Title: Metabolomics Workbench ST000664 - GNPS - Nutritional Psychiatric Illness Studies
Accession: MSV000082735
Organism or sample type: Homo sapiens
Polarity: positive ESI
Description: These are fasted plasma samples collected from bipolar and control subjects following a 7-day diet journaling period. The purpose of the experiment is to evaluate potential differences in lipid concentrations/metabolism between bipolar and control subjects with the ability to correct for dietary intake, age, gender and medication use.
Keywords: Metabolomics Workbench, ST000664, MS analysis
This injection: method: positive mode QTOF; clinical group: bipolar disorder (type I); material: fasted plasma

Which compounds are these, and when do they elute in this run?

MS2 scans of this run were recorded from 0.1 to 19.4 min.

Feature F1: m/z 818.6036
{124.9999, 0.01};
{184.0736, 0.24} = C5H15NO4P+;
{635.5015, 0.01};
{760.5825, 0.10} = C46H81O6P+•;
{810.6022, 0.01};
{815.9828, 0.01};
{818.6023, 1.00} = precursor
Identity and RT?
[M+H]+ of PC O-40:7, C48H84NO7P (rule-based lipid annotation). Observed at 6.65 min.

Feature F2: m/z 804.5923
{184.0735, 0.04} = C5H15NO4P+;
{335.3348, 0.01};
{385.2737, 0.22};
{420.3239, 0.13} = C22H47NO4P+;
{508.2788, 0.02};
{663.5649, 0.06};
{745.4994, 0.01};
{746.6031, 0.05};
{786.5692, 0.02};
{804.5884, 1.00} = precursor
Which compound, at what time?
Ion formula C47H83NO7P+; adduct and structure open. Observed at 7.79 min.

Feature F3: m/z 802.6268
{184.0730, 1.00} = C5H15NO4P+;
{185.0758, 0.13};
{186.0767, 0.08};
{491.2482, 0.04};
{604.6046, 0.03};
{622.6136, 0.23} = C40H80NO3+;
{640.6174, 0.55};
{661.5538, 0.09} = C38H78O6P+;
{744.5875, 0.07} = C42H83NO7P+;
{759.5266, 0.25}
Annotation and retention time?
[M+H]+ of PC 37:1, C45H88NO8P (rule-based lipid annotation). Observed at 7.68 min.

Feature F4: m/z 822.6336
{184.0741, 0.20} = C5H15NO4P+;
{185.0766, 0.01};
{763.6021, 0.02} = C46H84O6P+;
{764.6046, 0.12} = C46H85O6P+•;
{819.9980, 0.01};
{822.6323, 1.00} = precursor
Which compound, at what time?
[M+H]+ of PC O-40:5, C48H88NO7P (rule-based lipid annotation). Only the total of carbons and double bonds is known. Observed at 7.21 min.

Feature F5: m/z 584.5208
{285.2430, 0.08} = C17H33O3+;
{311.2575, 0.11} = C19H35O3+;
{313.2739, 0.19} = C19H37O3+;
{339.2882, 0.09} = C21H39O3+;
{549.4868, 1.00} = C35H65O4+;
{567.4977, 0.03};
{584.5256, 0.16} = precursor
Which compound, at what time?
Likely formula C35H66O5 ([M+NH4]+, ion C35H70NO5+). Observed at 7.58 min.

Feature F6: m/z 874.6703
{184.0728, 0.16} = C5H15NO4P+;
{185.0772, 0.01};
{186.0798, 0.01};
{787.6691, 0.01};
{813.6838, 0.01};
{815.6879, 0.04};
{816.6899, 0.21};
{836.6699, 0.01};
{871.9736, 0.01};
{874.6657, 1.00} = precursor
Annotation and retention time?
ether phosphatidylcholine; PC O-44:7; C52H92NO7P; [M+H]+. Sum composition; the individual chains are not resolved. Observed at 7.72 min.

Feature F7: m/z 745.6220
{184.0733, 0.45} = C5H15NO4P+;
{603.5365, 0.01};
{604.5362, 0.18};
{727.6059, 0.02};
{745.6180, 1.00} = precursor
What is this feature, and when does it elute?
[M+H]+ of SM 37:1;O2, C42H85N2O6P (rule-based lipid annotation). Only the total of carbons and double bonds is known. Observed at 6.93 min.

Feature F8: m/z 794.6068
{184.0736, 0.24} = C5H15NO4P+;
{554.3622, 0.01};
{653.5488, 0.40};
{792.0543, 0.02};
{794.5961, 1.00}
Which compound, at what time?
Lipid: PC O-38:5 (C46H84NO7P, [M+H]+). Sum composition; the individual chains are not resolved. Observed at 7.08 min.

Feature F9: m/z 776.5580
{184.0725, 0.06} = C9H12O4+•;
{185.0781, 0.01};
{305.2820, 0.01};
{387.2881, 0.27} = C25H39O3+;
{390.2753, 0.12} = C20H41NO4P+;
{510.2935, 0.02};
{635.5356, 0.18};
{718.5667, 0.01};
{758.5424, 0.01};
{776.5682, 1.00} = precursor
What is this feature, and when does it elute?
Ion formula C45H79NO7P+; adduct and structure open. Observed at 6.90 min.

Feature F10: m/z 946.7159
{264.2694, 0.21} = C18H34N+;
{574.6012, 0.06};
{586.5956, 0.09} = C40H76NO+;
{604.6050, 0.88} = C40H78NO2+;
{622.6078, 0.10};
{622.6341, 0.05};
{766.6473, 0.05};
{886.6351, 0.30};
{928.7061, 1.00} = C52H98NO12+;
{946.7123, 0.91} = precursor
Identity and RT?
Tentative: Hex2Cer 18:1;O2/22:0 (C52H99NO13, [M+H]+). Double-bond positions are not determined. Observed at 7.72 min.

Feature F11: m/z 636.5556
{263.2378, 0.03};
{337.2731, 0.67} = C21H37O3+;
{339.2884, 0.76} = C21H39O3+;
{601.5170, 1.00} = C39H69O4+;
{619.5270, 0.29} = C39H71O5+;
{636.5533, 0.62} = precursor
Which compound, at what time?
diacylglycerol; DG 18:1_18:2; C39H70O5; [M+NH4]+. Observed at 7.74 min.

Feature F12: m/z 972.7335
{264.2661, 0.12};
{600.6235, 0.03};
{612.5958, 0.10} = C38H78NO4+;
{612.6259, 0.05};
{630.6169, 0.83};
{648.6251, 0.16};
{792.6682, 0.06};
{912.6559, 0.31};
{954.7220, 1.00} = C54H100NO12+;
{972.7284, 0.94} = precursor
Identity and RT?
C54H101NO13, [M+H]+: Hex2Cer 42:2;O2 or an isomer (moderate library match). Only the total of carbons and double bonds is known. Observed at 7.76 min.

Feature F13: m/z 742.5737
{86.0976, 0.01};
{125.0001, 0.03} = C2H6O4P+;
{184.0739, 0.46} = C5H15NO4P+;
{480.3423, 0.03};
{502.3289, 0.05} = C26H49NO6P+;
{601.5179, 0.17} = C39H69O4+;
{734.5652, 0.01};
{740.1927, 0.05};
{742.5688, 1.00} = precursor
Annotation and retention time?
Level 3: PC O-34:3 | C42H80NO7P | [M+H]+. Observed at 6.64 min.

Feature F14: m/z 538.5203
{236.2369, 0.06} = C16H30N+;
{252.2682, 0.06} = C17H34N+;
{264.2675, 0.77} = C18H34N+;
{282.2787, 0.09} = C18H36NO+;
{490.4932, 0.04};
{502.4984, 0.07} = C34H64NO+;
{520.5060, 1.00};
{538.5208, 0.13} = precursor
Identity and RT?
Level 3: Cer 18:1;O2/16:0 | C34H67NO3 | [M+H]+. Observed at 6.93 min.

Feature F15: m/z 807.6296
{184.0736, 0.06};
{185.0759, 0.01};
{624.5690, 0.11};
{666.5844, 0.01};
{748.5585, 0.21} = C42H80NNaO6P+;
{807.6337, 1.00} = precursor
Which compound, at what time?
[M+Na]+ of SM 40:2;O2, C45H89N2O6P. Observed at 7.50 min.

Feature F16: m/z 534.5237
{252.2694, 0.07} = C17H34N+;
{264.2696, 0.92} = C18H34N+;
{270.2800, 0.02};
{282.2806, 0.13} = C18H36NO+;
{504.5167, 0.03};
{516.5127, 0.11} = C35H66NO+;
{534.5251, 1.00} = precursor
What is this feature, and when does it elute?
Ion formula C35H68NO2+; adduct and structure open. Observed at 7.18 min.

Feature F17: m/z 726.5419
{263.2353, 0.01};
{306.2774, 0.01};
{337.2737, 0.49} = C21H37O3+;
{339.2871, 0.02};
{390.2757, 0.26} = C20H41NO4P+;
{460.2796, 0.03};
{585.5219, 0.40} = C39H69O3+;
{708.5258, 0.02};
{709.4925, 0.01};
{726.5419, 1.00} = precursor
Annotation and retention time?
[M+H]+ of PE O-36:4, C41H76NO7P. Observed at 6.89 min.

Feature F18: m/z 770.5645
{184.0738, 1.00} = C5H15NO4P+;
{502.3277, 0.03};
{629.5485, 0.44} = C41H73O4+;
{768.1344, 0.03}
Identity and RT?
Ion formula C43H81NO8P+; adduct and structure open. Observed at 7.27 min.

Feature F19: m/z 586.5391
{239.2367, 0.03};
{285.2423, 0.02};
{313.2741, 0.98} = C19H37O3+;
{341.3041, 0.02};
{551.5029, 1.00} = C35H67O4+;
{569.5126, 0.07} = C35H69O5+;
{586.5421, 0.19} = precursor
Identity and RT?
diacylglycerol; DG 16:0_16:0; C35H68O5; [M+NH4]+. Observed at 7.95 min.

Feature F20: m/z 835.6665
{652.5996, 0.14};
{776.5913, 0.25} = C44H84NNaO6P+;
{832.9833, 0.01};
{835.6624, 1.00} = precursor
Which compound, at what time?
[M+Na]+ of SM 42:2;O2, C47H93N2O6P. Observed at 7.80 min.

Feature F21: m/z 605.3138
{215.1432, 0.04} = C15H19O+;
{223.0526, 0.09} = C11H12O3P+;
{271.2062, 0.10} = C19H27O+;
{279.1155, 0.28} = C15H20O3P+;
{297.1249, 0.04};
{335.1779, 0.19} = C19H28O3P+;
{343.0851, 0.04};
{493.1884, 0.04};
{549.2528, 0.05};
{605.3141, 1.00} = precursor
Identity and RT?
Tentative: Bis (2,4-di-tert-butylphenyl) pentaerythritol diphosphite (C33H50O6P2, [M+H]+), CC(C)(C)c1ccc(OP2OCC3(CO2)COP(Oc2ccc(C(C)(C)C)cc2C(C)(C)C)OC3)c(C(C)(C)C)c1, or a close isomer. Observed at 7.35 min.
